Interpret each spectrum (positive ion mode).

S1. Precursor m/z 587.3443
strong (>30%): 157.0987 185.0941 [C11H11N3+•] 254.1159 272.1271 367.2006 [C19H29NO6+•] 385.2122 [C19H31NO7+•]
medium (5-30%): 339.2068 357.2170 [C18H31NO6+•] 470.3003 498.2945 [C23H40N5O7+ (C3H7NO2 lost)]
Annotation: Ion C26H47N6O9+, likely [M+H]+ of C26H46N6O9; structure open. Confidence 0.96. It comes off at 3.4 min.

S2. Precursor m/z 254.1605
strong (>30%): 195.1122 [C10H15N2O2+ (CH5N3 lost)]
medium (5-30%): 70.0659 [C4H8N+] 98.0599 [C5H8NO+] 110.0716 [C5H8N3+] 112.0883 125.0711 [C6H9N2O+] 167.1163 [C7H13N5+•] 194.1281 [C10H16N3O+ (CH4N2O lost)] 196.1146 254.1582
Annotation: Ion C11H20N5O2+, likely [M+H]+ of C11H19N5O2; structure open. Confidence 0.94. It comes off at 2.2 min.
Candidates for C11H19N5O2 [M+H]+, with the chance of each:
- Verpacamide A, NC(N)=NCCCC1NC(=O)C2CCCN2C1=O: 0.35
- other: 0.65

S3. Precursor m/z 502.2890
strong (>30%): 339.2881 459.2487 [C21H41NaO7P+ (C2H5N lost)]
medium (5-30%): 120.9674 164.0084 [C2H8NNaO4P+] 195.0019 [C3H9NaO6P+] 340.2924 379.2830 [C21H40NaO4+] 441.2365 [C21H39NaO6P+ (C2H7NO lost)] 460.2539 502.2961 [precursor]
Annotation: LPE 18:1, C23H46NO7P, [M+Na]+ (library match). Double-bond position and branching are not determined. It comes off at 6.7 min.

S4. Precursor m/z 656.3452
strong (>30%): 136.0772 141.1038 169.0991 202.0847 [C8H8N7+] 226.1207 263.1417 323.1750 [C20H23N2O2+] 394.2122 [C23H28N3O3+] 585.3077 656.3454 [precursor]
Annotation: Ion C32H46N7O8+, likely [M+H]+ of C32H45N7O8; structure open. Confidence 0.90. It comes off at 3.4 min.
Candidates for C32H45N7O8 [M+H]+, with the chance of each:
- CC(N)C(=O)N1CCCC1C(=O)N1CCCC1C(=O)NC(CCC(N)=O)C(=O)N1CCCC1C(=O)NC(Cc1ccccc1)C(=O)O (in silico): 0.22
- other: 0.78

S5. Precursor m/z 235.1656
strong (>30%): 101.0603 [C5H9O2+] 118.0869 [C5H12NO2+]
medium (5-30%): 83.0494 [C5H7O+] 100.0758 [C5H10NO+] 119.0902 182.1170 [C10H16NO2+ (2 H2O + NH3 lost)] 200.1283 [C10H18NO3+ (H2O + NH3 lost)]
weak (<5%): 70.0661 116.0709 [C5H10NO2+] 125.0697
Annotation: Ion formula C10H23N2O4+; adduct and structure open. Confidence 1.00. It comes off at 0.3 min.

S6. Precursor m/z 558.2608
strong (>30%): 136.0775 [C5H11FNO2+] 166.0878 [C6H13FNO3+] 202.0887 [C9H13FNO3+] 246.1262 [C10H17FN3O3+] 247.1109 264.1367 [C11H15FN7+] 267.1364 274.1212 [C12H13FN7+]
medium (5-30%): 219.1159 [C17H15+] 540.2498 [C30H31FN7O2+ (H2O lost)]
Annotation: Formula C30H32FN7O3 ([M+H]+), rings plus double bonds: 18. No structure assigned. It comes off at 3.3 min.

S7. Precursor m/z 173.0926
strong (>30%): 70.0659 [C4H8N+] 116.0716 [C5H10NO2+ (C2H3NO lost)]
medium (5-30%): 91.0555 93.0445 [C5H5N2+ (C2H8O3 lost)] 100.0226 110.0722 112.0759 [C6H10NO+ (CH3NO2 lost)] 117.0743 120.0810 156.1032
Annotation: [M+H]+ of C7H12N2O3: Glycyl-L-proline, NCC(=O)N1CCCC1C(=O)O, or an isomer much like it. Confidence 0.91. It comes off at 0.3 min.
Candidates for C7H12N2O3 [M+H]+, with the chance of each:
- Glycyl-L-proline, NCC(=O)N1CCCC1C(=O)O: 0.91
- other: 0.09

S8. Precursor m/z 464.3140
strong (>30%): 292.3001 [C20H38N+] 310.3108 [C20H40NO+]
medium (5-30%): 155.0111 [C3H8O5P+] 293.3040 311.3139 390.2770 [C20H41NO4P+ (C3H6O2 lost)]
weak (<5%): 98.9844 123.1180 464.3120 [precursor]
Annotation: Ion C23H47NO6P+, likely [M+H]+ of C23H46NO6P; structure open. Confidence 0.99. It comes off at 6.9 min.
Candidates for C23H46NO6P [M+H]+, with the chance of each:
- CCCCCC=CCC=CCCCCCCCCNCCOP(=O)(O)OCC(O)CO (in silico): 0.14
- other: 0.86

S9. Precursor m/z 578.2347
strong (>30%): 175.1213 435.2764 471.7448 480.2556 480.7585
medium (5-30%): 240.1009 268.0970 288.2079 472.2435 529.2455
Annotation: No confident match or formula. It comes off at 3.1 min.

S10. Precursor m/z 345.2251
strong (>30%): 70.0658 [C4H8N+] 84.0814 [C5H10N+] 110.0718 [C5H8N3+] 115.0869 [C5H11N2O+] 127.0871 [C6H11N2O+] 129.1027 [C6H13N2O+] 175.1192 [C6H15N4O2+] 225.1711 [C11H21N4O+] 226.1191 [C10H16N3O3+] 345.2245 [precursor]
Annotation: Ion C14H29N6O4+, likely [M+H]+ of C14H28N6O4; structure open. Class: Polypeptides. Confidence 0.99. It comes off at 0.5 min.
Candidates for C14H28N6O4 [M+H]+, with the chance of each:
- Arg-Ile-Gly, CCC(C)C(NC(=O)C(N)CCCN=C(N)N)C(=O)NCC(=O)O: 0.07
- Arg-Leu-Gly, CC(C)CC(NC(=O)C(N)CCCN=C(N)N)C(=O)NCC(=O)O: 0.05
- other: 0.88

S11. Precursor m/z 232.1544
strong (>30%): 85.0290 [C4H5O2+] 100.0761 [C5H10NO+]
medium (5-30%): 70.0675 110.0718 120.0574 155.0934 167.0934
weak (<5%): 72.9382 130.9775 148.9887
Annotation: Ion formula C11H22NO4+; adduct and structure open. Confidence 1.00. It comes off at 1.2 min.

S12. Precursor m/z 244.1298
strong (>30%): 83.0610 [C4H7N2+] 84.0453 [C4H6NO+] 116.0711 [C5H10NO2+] 226.1189 [C10H16N3O3+ (H2O lost)]
medium (5-30%): 70.0660 [C4H8N+] 110.0713 [C5H8N3+] 129.0658 [C5H9N2O2+] 181.0968 [C9H13N2O2+ (CH5NO2 lost)] 209.0930 [C10H13N2O3+ (H2O + NH3 lost)] 227.1035 [C10H15N2O4+ (NH3 lost)]
Annotation: Ion formula C10H18N3O4+; adduct and structure open. Confidence 1.00. It comes off at 0.3 min.

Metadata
Organism: Homo sapiens
Acquired on: maXis
Sample metadata: material: saliva; time: time point 7; extract: methanol
Project: SEED - Saliva Metabolomics
